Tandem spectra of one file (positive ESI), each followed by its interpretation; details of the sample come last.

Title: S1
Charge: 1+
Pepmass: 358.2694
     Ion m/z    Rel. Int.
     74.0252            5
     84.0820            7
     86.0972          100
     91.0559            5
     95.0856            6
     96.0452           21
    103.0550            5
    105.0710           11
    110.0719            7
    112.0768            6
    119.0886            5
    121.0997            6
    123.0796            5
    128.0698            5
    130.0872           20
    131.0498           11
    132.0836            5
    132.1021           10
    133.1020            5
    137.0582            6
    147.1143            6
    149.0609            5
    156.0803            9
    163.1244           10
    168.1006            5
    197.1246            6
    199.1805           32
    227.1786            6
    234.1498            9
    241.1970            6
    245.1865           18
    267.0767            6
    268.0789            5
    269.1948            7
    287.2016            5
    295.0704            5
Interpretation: C18H36N3O4+; most likely C18H35N3O4 as [M+H]+. No structure assigned. It comes off at 3.6 min.
Assigned peaks: 74.0252: C2H4NO2+ | 84.0820: C5H10N+ | 86.0972: C5H12N+ | 91.0559: C7H7+ | 95.0856: C7H11+ | 96.0452: C5H6NO+ | 103.0550: C8H7+ | 105.0710: C8H9+ | 110.0719: C5H8N3+ | 112.0768: C6H10NO+ | 121.0997: C9H13+ | 128.0698: C6H10NO2+ | 130.0872: C6H12NO2+ | 131.0498: C9H7O+ | 132.1021: C6H14NO2+ | 133.1020: C10H13+ | 147.1143: C6H15N2O2+ | 149.0609: C9H9O2+ | 156.0803: C11H10N+ | 163.1244: C10H15N2+ (C8H21NO4 lost) | 168.1006: C9H14NO2+ (C9H22N2O2 lost) | 199.1805: C11H23N2O+ (C7H13NO3 lost) | 227.1786: C17H23+ (CH13N3O4 lost) | 245.1865: C12H25N2O3+ (C6H11NO lost)

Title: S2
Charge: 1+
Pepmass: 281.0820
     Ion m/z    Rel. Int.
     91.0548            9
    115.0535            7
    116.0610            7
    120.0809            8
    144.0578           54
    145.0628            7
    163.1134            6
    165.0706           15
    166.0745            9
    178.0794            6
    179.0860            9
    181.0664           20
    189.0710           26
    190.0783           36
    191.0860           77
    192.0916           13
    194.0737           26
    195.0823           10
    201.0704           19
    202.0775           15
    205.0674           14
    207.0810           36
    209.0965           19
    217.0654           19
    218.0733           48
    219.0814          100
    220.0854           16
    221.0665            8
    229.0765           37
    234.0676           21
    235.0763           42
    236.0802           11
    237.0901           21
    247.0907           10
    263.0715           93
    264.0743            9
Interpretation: C17H13O4+; most likely C17H12O4 as [M+H]+. No structure assigned. Class: Naphthalenes. It comes off at 3.7 min.
Assigned peaks: 91.0548: C7H7+ (C10H6O4 lost) | 115.0535: C9H7+ (C8H6O4 lost) | 165.0706: C13H9+ (C4H4O4 lost) | 179.0860: C14H11+ (C3H2O4 lost) | 181.0664: C13H9O+ (C4H4O3 lost) | 189.0710: C15H9+ (C2H4O4 lost) | 191.0860: C15H11+ (C2H2O4 lost) | 195.0823: C14H11O+ (C3H2O3 lost) | 201.0704: C16H9+ (CH4O4 lost) | 207.0810: C15H11O+ (C2H2O3 lost) | 209.0965: C15H13O+ (C2O3 lost) | 217.0654: C16H9O+ (CH2O2 + H2O lost) | 219.0814: C16H11O+ (CH2O3 lost) | 235.0763: C16H11O2+ (CH2O2 lost) | 237.0901: C16H13O2+ (CO2 lost) | 263.0715: C17H11O3+ (H2O lost)

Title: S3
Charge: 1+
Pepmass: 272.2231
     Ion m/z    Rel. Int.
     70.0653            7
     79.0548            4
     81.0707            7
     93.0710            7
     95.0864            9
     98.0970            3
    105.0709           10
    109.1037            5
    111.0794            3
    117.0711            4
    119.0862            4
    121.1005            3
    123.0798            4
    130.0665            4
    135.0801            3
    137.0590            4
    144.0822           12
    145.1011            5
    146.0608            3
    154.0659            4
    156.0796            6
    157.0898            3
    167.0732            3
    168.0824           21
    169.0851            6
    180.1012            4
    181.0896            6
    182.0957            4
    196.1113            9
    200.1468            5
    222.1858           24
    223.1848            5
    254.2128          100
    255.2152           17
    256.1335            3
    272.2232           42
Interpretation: C15H30NO3+; most likely C15H29NO3 as [M+H]+. No structure assigned. It comes off at 3.7 min.
Candidates for C15H29NO3 [M+H]+, with the chance of each: COC(=O)CCCCCCCC1CCC(O)C(C)N1 27% | other 73%
Assigned peaks: 70.0653: C4H8N+ | 79.0548: C6H7+ (C9H23NO3 lost) | 81.0707: C6H9+ (C9H21NO3 lost) | 93.0710: C7H9+ (C8H21NO3 lost) | 95.0864: C7H11+ (C8H19NO3 lost) | 105.0709: C8H9+ (C7H21NO3 lost) | 117.0711: C9H9+ (C6H21NO3 lost) | 145.1011: C11H13+ (C4H17NO3 lost) | 222.1858: C14H24NO+ (CH6O2 lost) | 254.2128: C15H28NO2+ (H2O lost) | 272.2232: C15H30NO3+ (precursor)

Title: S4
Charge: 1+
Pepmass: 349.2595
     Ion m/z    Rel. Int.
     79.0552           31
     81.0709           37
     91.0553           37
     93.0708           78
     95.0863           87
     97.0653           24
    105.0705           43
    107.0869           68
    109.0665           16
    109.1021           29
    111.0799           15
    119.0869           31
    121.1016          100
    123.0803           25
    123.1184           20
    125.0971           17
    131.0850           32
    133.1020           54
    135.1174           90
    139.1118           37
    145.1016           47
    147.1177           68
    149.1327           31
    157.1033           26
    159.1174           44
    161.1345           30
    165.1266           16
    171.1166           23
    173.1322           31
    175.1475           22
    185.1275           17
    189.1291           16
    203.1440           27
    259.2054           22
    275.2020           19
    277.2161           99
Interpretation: C18H37O6+; most likely C18H36O6 as [M+H]+. No structure assigned. It comes off at 4.1 min.
Assigned peaks: 79.0552: C6H7+ | 81.0709: C6H9+ | 91.0553: C7H7+ | 93.0708: C7H9+ | 95.0863: C7H11+ | 97.0653: C6H9O+ | 105.0705: C8H9+ | 107.0869: C8H11+ | 109.0665: C7H9O+ | 109.1021: C8H13+ | 111.0799: C7H11O+ | 119.0869: C9H11+ | 121.1016: C9H13+ | 123.1184: C9H15+ | 125.0971: C8H13O+ | 131.0850: C10H11+ | 133.1020: C10H13+ | 135.1174: C10H15+ | 139.1118: C9H15O+ | 145.1016: C11H13+ | 147.1177: C11H15+ | 149.1327: C11H17+ | 159.1174: C12H15+ (C6H22O6 lost) | 165.1266: C11H17O+ (C7H20O5 lost) | 171.1166: C13H15+ (C5H22O6 lost) | 173.1322: C13H17+ (C5H20O6 lost) | 175.1475: C13H19+ (C5H18O6 lost) | 189.1291: C13H17O+ (C5H20O5 lost) | 259.2054: C18H27O+ (H10O5 lost) | 277.2161: C18H29O2+ (H8O4 lost)

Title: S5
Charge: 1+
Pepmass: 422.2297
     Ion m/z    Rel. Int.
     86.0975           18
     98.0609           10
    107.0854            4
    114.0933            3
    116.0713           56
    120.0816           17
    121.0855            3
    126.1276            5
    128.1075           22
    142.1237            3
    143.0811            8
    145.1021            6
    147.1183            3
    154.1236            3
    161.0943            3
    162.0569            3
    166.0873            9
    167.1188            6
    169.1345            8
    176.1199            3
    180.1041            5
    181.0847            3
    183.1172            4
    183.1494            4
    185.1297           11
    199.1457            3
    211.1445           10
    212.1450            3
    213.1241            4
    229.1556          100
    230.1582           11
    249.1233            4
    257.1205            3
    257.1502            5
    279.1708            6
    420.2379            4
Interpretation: C21H32N3O6+; most likely C21H31N3O6 as [M+H]+. No structure assigned. It comes off at 4.1 min.
Assigned peaks: 86.0975: C5H12N+ | 98.0609: C5H8NO+ | 107.0854: C8H11+ | 116.0713: C5H10NO2+ | 120.0816: C8H10N+ | 126.1276: C8H16N+ | 128.1075: C7H14NO+ | 143.0811: C6H11N2O2+ | 145.1021: C11H13+ | 166.0873: C9H12NO2+ | 167.1188: C9H15N2O+ | 169.1345: C9H17N2O+ | 183.1172: C14H15+ | 185.1297: C9H17N2O2+ | 211.1445: C11H19N2O2+ | 213.1241: C10H17N2O3+ | 229.1556: C11H21N2O3+ (C10H11NO3 lost) | 249.1233: C13H17N2O3+ (C8H15NO3 lost) | 257.1502: C12H21N2O4+ (C9H11NO2 lost) | 279.1708: C15H23N2O3+ (C6H9NO3 lost)

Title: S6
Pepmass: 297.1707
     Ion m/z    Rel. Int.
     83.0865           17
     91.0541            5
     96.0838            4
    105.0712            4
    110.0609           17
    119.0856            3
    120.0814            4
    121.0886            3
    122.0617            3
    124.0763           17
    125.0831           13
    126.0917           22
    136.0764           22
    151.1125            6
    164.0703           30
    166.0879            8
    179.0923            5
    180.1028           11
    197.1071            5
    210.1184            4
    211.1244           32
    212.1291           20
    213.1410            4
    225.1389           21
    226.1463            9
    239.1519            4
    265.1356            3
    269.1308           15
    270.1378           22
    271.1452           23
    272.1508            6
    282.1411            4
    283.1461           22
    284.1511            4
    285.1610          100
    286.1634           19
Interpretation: Not annotated. It comes off at 4.3 min.

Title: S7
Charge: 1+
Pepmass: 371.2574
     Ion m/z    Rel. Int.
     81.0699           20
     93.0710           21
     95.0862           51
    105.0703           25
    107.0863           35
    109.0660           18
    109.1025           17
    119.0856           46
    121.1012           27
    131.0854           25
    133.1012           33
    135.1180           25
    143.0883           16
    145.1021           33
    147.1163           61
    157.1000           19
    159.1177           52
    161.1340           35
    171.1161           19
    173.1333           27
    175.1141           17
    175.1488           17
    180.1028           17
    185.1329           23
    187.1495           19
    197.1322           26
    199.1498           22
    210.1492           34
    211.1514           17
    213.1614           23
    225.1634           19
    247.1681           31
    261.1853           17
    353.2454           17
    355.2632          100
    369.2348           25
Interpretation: Level 3: related to the [M+H-2H2O]+ ion of 1,3,12-Trihydroxycholan-24-oic acid, CC(CCC(=O)O)C1CCC2C3CCC4CC(O)CC(O)C4(C)C3CC(O)C12C, with -H2 (-2.0157 Da). 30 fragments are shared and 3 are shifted. Ion formula C24H35O3+. The scaffold is a hypothesis. It comes off at 4.6 min.
Assigned peaks: 93.0710: C7H9+ | 95.0862: C7H11+ | 105.0703: C8H9+ | 107.0863: C8H11+ | 119.0856: C9H11+ | 121.1012: C9H13+ | 131.0854: C10H11+ | 133.1012: C10H13+ | 135.1180: C10H15+ | 145.1021: C11H13+ | 147.1163: C11H15+ | 157.1000: C12H13+ | 159.1177: C12H15+ | 161.1340: C12H17+ | 171.1161: C13H15+ | 173.1333: C13H17+ (C11H18O3 lost) | 175.1488: C13H19+ (C11H16O3 lost) | 185.1329: C14H17+ (C10H18O3 lost) | 187.1495: C14H19+ (C10H16O3 lost) | 197.1322: C15H17+ (C9H18O3 lost) | 199.1498: C15H19+ (C9H16O3 lost) | 213.1614: C16H21+ (C8H14O3 lost) | 225.1634: C17H21+ (C7H14O3 lost) | 247.1681: C16H23O2+ (C8H12O lost) | 261.1853: C17H25O2+ (C7H10O lost) | 353.2454: C24H33O2+ (H2O lost)

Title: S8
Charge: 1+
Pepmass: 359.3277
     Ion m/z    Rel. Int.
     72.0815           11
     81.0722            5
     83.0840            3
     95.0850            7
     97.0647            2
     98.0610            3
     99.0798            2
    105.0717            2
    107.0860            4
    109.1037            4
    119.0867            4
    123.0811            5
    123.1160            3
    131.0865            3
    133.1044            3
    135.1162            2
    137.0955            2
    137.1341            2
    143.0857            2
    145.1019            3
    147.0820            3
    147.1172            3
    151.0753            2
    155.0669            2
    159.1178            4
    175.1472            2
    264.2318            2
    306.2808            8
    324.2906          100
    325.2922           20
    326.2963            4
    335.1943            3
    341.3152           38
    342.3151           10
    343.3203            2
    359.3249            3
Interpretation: C20H43N2O3+; most likely C20H42N2O3 as [M+H]+. No structure assigned. It comes off at 5.1 min.
Candidates for C20H42N2O3 [M+H]+, with the chance of each: NCCCCNC(=O)CCCCCCCCC(O)CCCCCCO (in silico) 9% | NCCCCNC(=O)CCCCCCCC(O)CCCCCCCO (in silico) 7% | other 84%
Assigned peaks: 72.0815: C4H10N+ | 95.0850: C7H11+ | 107.0860: C8H11+ | 119.0867: C9H11+ | 159.1178: C12H15+ | 306.2808: C20H36NO+ (2 H2O + NH3 lost) | 324.2906: C20H38NO2+ (H2O + NH3 lost) | 341.3152: C20H41N2O2+ (H2O lost) | 359.3249: C20H43N2O3+ (precursor)

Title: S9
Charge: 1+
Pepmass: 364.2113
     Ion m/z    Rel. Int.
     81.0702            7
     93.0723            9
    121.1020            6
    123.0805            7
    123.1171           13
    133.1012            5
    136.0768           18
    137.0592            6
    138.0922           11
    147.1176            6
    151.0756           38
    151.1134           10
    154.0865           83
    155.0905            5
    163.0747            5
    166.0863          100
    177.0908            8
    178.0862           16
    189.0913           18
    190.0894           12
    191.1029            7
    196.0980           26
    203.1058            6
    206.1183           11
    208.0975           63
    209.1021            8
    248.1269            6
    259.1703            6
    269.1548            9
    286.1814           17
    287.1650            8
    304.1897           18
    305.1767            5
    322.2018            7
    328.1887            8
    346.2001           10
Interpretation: C20H30NO5+; most likely C20H29NO5 as [M+H]+. No structure assigned. It comes off at 5.2 min.
Assigned peaks: 81.0702: C6H9+ | 121.1020: C9H13+ | 123.1171: C9H15+ | 133.1012: C10H13+ | 136.0768: C8H10NO+ | 137.0592: C8H9O2+ | 138.0922: C8H12NO+ | 147.1176: C11H15+ | 151.0756: C9H11O2+ | 151.1134: C10H15O+ | 154.0865: C8H12NO2+ | 163.0747: C10H11O2+ | 166.0863: C9H12NO2+ (C11H18O3 lost) | 177.0908: C11H13O2+ (C9H17NO3 lost) | 178.0862: C10H12NO2+ (C10H18O3 lost) | 189.0913: C12H13O2+ (C8H17NO3 lost) | 196.0980: C10H14NO3+ (C10H16O2 lost) | 203.1058: C13H15O2+ (C7H15NO3 lost) | 206.1183: C12H16NO2+ (C8H14O3 lost) | 208.0975: C11H14NO3+ (C9H16O2 lost) | 248.1269: C14H18NO3+ (C6H12O2 lost) | 259.1703: C17H23O2+ (C3H7NO3 lost) | 269.1548: C18H21O2+ (C2H9NO3 lost) | 286.1814: C18H24NO2+ (C2H6O3 lost) | 287.1650: C18H23O3+ (C2H7NO2 lost) | 304.1897: C18H26NO3+ (C2H4O2 lost) | 305.1767: C18H25O4+ (C2H5NO lost) | 322.2018: C18H28NO4+ (C2H2O lost) | 328.1887: C20H26NO3+ (2 H2O lost) | 346.2001: C20H28NO4+ (H2O lost)

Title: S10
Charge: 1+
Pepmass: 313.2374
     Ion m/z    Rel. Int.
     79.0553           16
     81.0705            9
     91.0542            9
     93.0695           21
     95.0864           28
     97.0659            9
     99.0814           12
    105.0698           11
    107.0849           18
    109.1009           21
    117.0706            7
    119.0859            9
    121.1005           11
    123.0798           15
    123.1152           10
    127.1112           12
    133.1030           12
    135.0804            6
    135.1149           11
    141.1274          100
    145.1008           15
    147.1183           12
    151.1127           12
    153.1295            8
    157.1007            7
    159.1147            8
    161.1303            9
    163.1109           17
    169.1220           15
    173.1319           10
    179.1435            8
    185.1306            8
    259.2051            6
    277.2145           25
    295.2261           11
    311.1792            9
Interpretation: The ion is C18H33O4+. It comes off at 5.2 min.
Assigned peaks: 79.0553: C6H7+ | 81.0705: C6H9+ | 91.0542: C7H7+ | 93.0695: C7H9+ | 95.0864: C7H11+ | 97.0659: C6H9O+ | 99.0814: C6H11O+ | 105.0698: C8H9+ | 107.0849: C8H11+ | 109.1009: C8H13+ | 117.0706: C9H9+ (C9H24O4 lost) | 119.0859: C9H11+ (C9H22O4 lost) | 121.1005: C9H13+ (C9H20O4 lost) | 123.1152: C9H15+ (C9H18O4 lost) | 127.1112: C8H15O+ (C10H18O3 lost) | 133.1030: C10H13+ (C8H20O4 lost) | 135.0804: C9H11O+ (C9H22O3 lost) | 141.1274: C9H17O+ (C9H16O3 lost) | 145.1008: C11H13+ (C7H20O4 lost) | 147.1183: C11H15+ (C7H18O4 lost) | 151.1127: C10H15O+ (C8H18O3 lost) | 157.1007: C12H13+ (C6H20O4 lost) | 163.1109: C11H15O+ (C7H18O3 lost) | 169.1220: C10H17O2+ (C8H16O2 lost) | 179.1435: C12H19O+ (C6H14O3 lost) | 259.2051: C18H27O+ (3 H2O lost) | 277.2145: C18H29O2+ (2 H2O lost) | 295.2261: C18H31O3+ (H2O lost)

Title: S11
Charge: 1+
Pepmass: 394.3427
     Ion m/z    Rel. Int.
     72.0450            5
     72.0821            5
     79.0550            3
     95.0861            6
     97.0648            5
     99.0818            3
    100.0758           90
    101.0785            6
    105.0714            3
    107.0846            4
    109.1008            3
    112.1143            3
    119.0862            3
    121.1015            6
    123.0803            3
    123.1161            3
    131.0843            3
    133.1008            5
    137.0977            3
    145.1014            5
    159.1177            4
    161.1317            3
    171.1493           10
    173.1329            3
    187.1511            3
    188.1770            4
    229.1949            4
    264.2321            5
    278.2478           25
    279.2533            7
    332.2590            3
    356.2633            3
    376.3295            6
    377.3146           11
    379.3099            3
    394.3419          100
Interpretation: C23H44N3O2+; most likely C23H43N3O2 as [M+H]+. No structure assigned. It comes off at 5.3 min.
Candidates for C23H43N3O2 [M+H]+, with the chance of each: CCCCCC=CCC=CCCCC(=O)NCCCCNCCCNC(C)=O (in silico) 14% | other 86%
Assigned peaks: 72.0450: C3H6NO+ | 72.0821: C4H10N+ | 95.0861: C7H11+ | 97.0648: C6H9O+ | 100.0758: C5H10NO+ | 107.0846: C8H11+ | 121.1015: C9H13+ | 133.1008: C10H13+ | 145.1014: C11H13+ | 159.1177: C12H15+ | 171.1493: C9H19N2O+ | 264.2321: C17H30NO+ (C6H14N2O lost) | 278.2478: C18H32NO+ (C5H12N2O lost) | 376.3295: C23H42N3O+ (H2O lost) | 377.3146: C23H41N2O2+ (NH3 lost) | 394.3419: C23H44N3O2+ (precursor)

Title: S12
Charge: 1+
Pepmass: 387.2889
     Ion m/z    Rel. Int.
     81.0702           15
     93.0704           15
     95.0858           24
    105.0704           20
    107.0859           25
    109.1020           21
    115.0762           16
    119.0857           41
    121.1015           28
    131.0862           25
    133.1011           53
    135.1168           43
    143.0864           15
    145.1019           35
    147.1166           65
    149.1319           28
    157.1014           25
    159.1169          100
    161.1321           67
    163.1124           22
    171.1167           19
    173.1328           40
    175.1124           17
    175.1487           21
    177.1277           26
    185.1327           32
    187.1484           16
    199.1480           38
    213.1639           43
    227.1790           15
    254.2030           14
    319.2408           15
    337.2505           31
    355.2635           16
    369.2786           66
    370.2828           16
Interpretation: The ion is C25H39O3+. Class: Steroids and steroid derivatives. It comes off at 5.7 min.
Assigned peaks: 81.0702: C6H9+ | 93.0704: C7H9+ | 95.0858: C7H11+ | 105.0704: C8H9+ | 107.0859: C8H11+ | 109.1020: C8H13+ | 115.0762: C6H11O2+ | 119.0857: C9H11+ | 121.1015: C9H13+ | 131.0862: C10H11+ | 133.1011: C10H13+ | 135.1168: C10H15+ | 143.0864: C11H11+ | 145.1019: C11H13+ | 147.1166: C11H15+ | 149.1319: C11H17+ | 157.1014: C12H13+ | 159.1169: C12H15+ | 161.1321: C12H17+ | 163.1124: C11H15O+ | 171.1167: C13H15+ | 173.1328: C13H17+ | 175.1124: C12H15O+ | 175.1487: C13H19+ | 177.1277: C12H17O+ | 185.1327: C14H17+ | 187.1484: C14H19+ | 199.1480: C15H19+ (C10H20O3 lost) | 213.1639: C16H21+ (C9H18O3 lost) | 227.1790: C17H23+ (C8H16O3 lost) | 319.2408: C24H31+ (CH8O3 lost) | 337.2505: C24H33O+ (CH6O2 lost) | 355.2635: C24H35O2+ (CH4O lost) | 369.2786: C25H37O2+ (H2O lost)

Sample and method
Source: Mus musculus
Instrument: maXis
Preparation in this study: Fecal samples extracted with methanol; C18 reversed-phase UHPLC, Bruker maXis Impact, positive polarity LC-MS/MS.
This injection: material: feces; method: C18 RP-UHPLC, positive mode, maXis Impact; extract: methanol
Study: SEED Mouse Fecal
Tags: mouse, fecal, SEED
MassIVE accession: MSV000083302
